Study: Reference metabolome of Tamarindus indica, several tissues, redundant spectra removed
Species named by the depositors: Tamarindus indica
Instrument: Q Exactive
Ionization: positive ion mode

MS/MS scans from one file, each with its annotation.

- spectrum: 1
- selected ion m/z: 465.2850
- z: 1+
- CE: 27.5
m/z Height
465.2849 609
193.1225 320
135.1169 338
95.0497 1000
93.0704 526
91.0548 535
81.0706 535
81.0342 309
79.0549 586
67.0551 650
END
The ion is C26H41O7+.
Fragment ions: 465.2849: precursor; 193.1225: C12H17O2+; 135.1169: C10H15+; 95.0497: C6H7O+; 93.0704: C7H9+; 91.0548: C7H7+; 81.0706: C6H9+; 81.0342: C5H5O+; 79.0549: C6H7+; 67.0551: C5H7+

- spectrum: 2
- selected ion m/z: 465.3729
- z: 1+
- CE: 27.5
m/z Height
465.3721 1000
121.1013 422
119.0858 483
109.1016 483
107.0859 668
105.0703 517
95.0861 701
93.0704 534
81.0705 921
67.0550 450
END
The ion is C32H49O2+.
Fragment ions: 465.3721: precursor; 121.1013: C9H13+; 119.0858: C9H11+; 109.1016: C8H13+; 107.0859: C8H11+; 105.0703: C8H9+; 95.0861: C7H11+; 93.0704: C7H9+; 81.0705: C6H9+; 67.0550: C5H7+

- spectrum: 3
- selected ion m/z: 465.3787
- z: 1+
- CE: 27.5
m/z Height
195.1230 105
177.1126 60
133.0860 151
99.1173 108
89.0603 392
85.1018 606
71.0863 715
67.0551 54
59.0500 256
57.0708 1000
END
The ion is C25H53O7+. Class: Organooxygen compounds.
Fragment ions: 195.1230: C8H19O5+; 99.1173: C7H15+; 85.1018: C6H13+; 71.0863: C5H11+; 67.0551: C5H7+; 59.0500: C3H7O+; 57.0708: C4H9+

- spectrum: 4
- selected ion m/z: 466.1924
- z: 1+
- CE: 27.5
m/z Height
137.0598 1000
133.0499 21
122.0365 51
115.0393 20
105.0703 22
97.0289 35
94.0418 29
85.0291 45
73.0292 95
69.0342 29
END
Likely formula C19H28O12 ([M+NH4]+, ion C19H32NO12+). Class: Organooxygen compounds.
Fragment ions: 137.0598: C8H9O2+; 85.0291: C4H5O2+; 73.0292: C3H5O2+

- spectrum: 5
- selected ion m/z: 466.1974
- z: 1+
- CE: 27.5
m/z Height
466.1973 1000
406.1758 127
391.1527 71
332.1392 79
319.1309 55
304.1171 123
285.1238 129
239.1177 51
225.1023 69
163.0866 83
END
Likely formula C25H27N3O6 ([M+H]+, ion C25H28N3O6+). Class: Tetrapyrroles and derivatives.
Fragment ions: 466.1973: precursor; 406.1758: C23H24N3O4+ loss of C2H4O2; 391.1527: C22H21N3O4+•; 332.1392: C20H18N3O2+ loss of C5H10O4; 285.1238: C16H17N2O3+ loss of C9H11NO3; 239.1177: C15H15N2O+; 225.1023: C14H13N2O+; 163.0866: C9H11N2O+
Chance of each structure for C25H27N3O6 [M+H]+: Uroerythrin, C=CC1=C(C)C(=O)N=C1C=c1[nH]c(=Cc2[nH]c(O)c(C)c2CCC(=O)O)c(CCC(=O)O)c1C, p=0.37; C=CC1=C(C)C(=Cc2[nH]c(C=C3NC(=O)C(C)=C3CCC(=O)O)c(CCC(=O)O)c2C)NC1=O, p=0.26; other, p=0.37

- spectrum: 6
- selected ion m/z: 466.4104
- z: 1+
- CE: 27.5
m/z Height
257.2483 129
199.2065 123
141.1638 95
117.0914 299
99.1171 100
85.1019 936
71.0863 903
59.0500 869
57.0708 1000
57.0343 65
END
Likely formula C25H52O6 ([M+NH4]+, ion C25H56NO6+). Class: Organooxygen compounds.
Fragment ions: 199.2065: C13H27O+; 141.1638: C10H21+; 117.0914: C6H13O2+; 99.1171: C7H15+; 85.1019: C6H13+; 71.0863: C5H11+; 59.0500: C3H7O+; 57.0708: C4H9+; 57.0343: C3H5O+
Chance of each structure for C25H52O6 [M+NH4]+: CCCCCCCCCCOC(C)COC(C)COC(C)COC(C)COC(C)CO, p=0.17; CCCCCCCCCCOCC(C)OCC(C)OCC(C)OCC(C)OCC(C)O (in silico), p=0.16; other, p=0.67

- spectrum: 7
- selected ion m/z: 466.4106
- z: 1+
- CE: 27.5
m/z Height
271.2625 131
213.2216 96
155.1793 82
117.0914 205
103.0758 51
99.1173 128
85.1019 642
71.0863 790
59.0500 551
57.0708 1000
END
Likely formula C25H52O6 ([M+NH4]+, ion C25H56NO6+). Class: Organooxygen compounds.
Fragment ions: 213.2216: C14H29O+; 155.1793: C11H23+; 117.0914: C6H13O2+; 103.0758: C5H11O2+; 99.1173: C7H15+; 85.1019: C6H13+; 71.0863: C5H11+; 59.0500: C3H7O+; 57.0708: C4H9+
Chance of each structure for C25H52O6 [M+NH4]+: CCCCCCCCCCOC(C)COC(C)COC(C)COC(C)COC(C)CO, p=0.17; CCCCCCCCCCOCC(C)OCC(C)OCC(C)OCC(C)OCC(C)O (in silico), p=0.16; other, p=0.67

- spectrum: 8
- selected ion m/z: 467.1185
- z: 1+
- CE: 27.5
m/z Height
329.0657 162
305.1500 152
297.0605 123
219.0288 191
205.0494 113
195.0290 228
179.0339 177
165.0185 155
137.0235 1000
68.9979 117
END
Likely formula C21H22O12 ([M+H]+, ion C21H23O12+).
Fragment ions: 329.0657: C17H13O7+ loss of C4H10O5; 297.0605: C13H13O8+ loss of C8H10O4; 219.0288: C11H7O5+; 205.0494: C11H9O4+; 195.0290: C9H7O5+; 179.0339: C9H7O4+; 165.0185: C8H5O4+; 137.0235: C7H5O3+; 68.9979: C3HO2+

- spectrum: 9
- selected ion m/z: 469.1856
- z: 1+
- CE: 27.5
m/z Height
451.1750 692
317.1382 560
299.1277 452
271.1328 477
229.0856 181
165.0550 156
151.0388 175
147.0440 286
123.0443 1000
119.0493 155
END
The ion is C26H29O8+.
Fragment ions: 451.1750: C26H27O7+ loss of H2O; 317.1382: C18H21O5+ loss of C8H8O3; 299.1277: C18H19O4+ loss of C8H10O4; 271.1328: C17H19O3+ loss of C9H10O5; 229.0856: C14H13O3+; 165.0550: C9H9O3+; 151.0388: C8H7O3+; 147.0440: C9H7O2+; 123.0443: C7H7O2+; 119.0493: C8H7O+

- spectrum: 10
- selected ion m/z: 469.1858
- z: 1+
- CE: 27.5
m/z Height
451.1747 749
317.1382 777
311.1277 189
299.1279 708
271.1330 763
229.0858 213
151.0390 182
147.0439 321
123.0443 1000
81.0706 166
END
The ion is C26H29O8+.
Fragment ions: 451.1747: C26H27O7+ loss of H2O; 317.1382: C18H21O5+ loss of C8H8O3; 311.1277: C19H19O4+ loss of C7H10O4; 299.1279: C18H19O4+ loss of C8H10O4; 271.1330: C17H19O3+ loss of C9H10O5; 229.0858: C14H13O3+; 151.0390: C8H7O3+; 147.0439: C9H7O2+; 123.0443: C7H7O2+; 81.0706: C6H9+

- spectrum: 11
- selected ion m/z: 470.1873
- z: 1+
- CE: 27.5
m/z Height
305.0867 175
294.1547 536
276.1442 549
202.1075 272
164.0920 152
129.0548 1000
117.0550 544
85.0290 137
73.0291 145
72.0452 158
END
The ion is C18H32NO13+.
Fragment ions: 305.0867: C12H17O9+ loss of C6H15NO4; 294.1547: C12H24NO7+ loss of C6H8O6; 276.1442: C12H22NO6+ loss of C6H10O7; 202.1075: C9H16NO4+; 164.0920: C6H14NO4+; 129.0548: C6H9O3+; 117.0550: C5H9O3+; 85.0290: C4H5O2+; 73.0291: C3H5O2+; 72.0452: C3H6NO+

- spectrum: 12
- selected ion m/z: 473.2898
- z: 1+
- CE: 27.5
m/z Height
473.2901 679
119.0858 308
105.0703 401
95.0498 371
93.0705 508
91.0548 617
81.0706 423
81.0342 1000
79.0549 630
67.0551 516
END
The ion is C28H41O6+.
Fragment ions: 473.2901: precursor; 119.0858: C9H11+; 105.0703: C8H9+; 95.0498: C6H7O+; 93.0705: C7H9+; 91.0548: C7H7+; 81.0706: C6H9+; 81.0342: C5H5O+; 79.0549: C6H7+; 67.0551: C5H7+
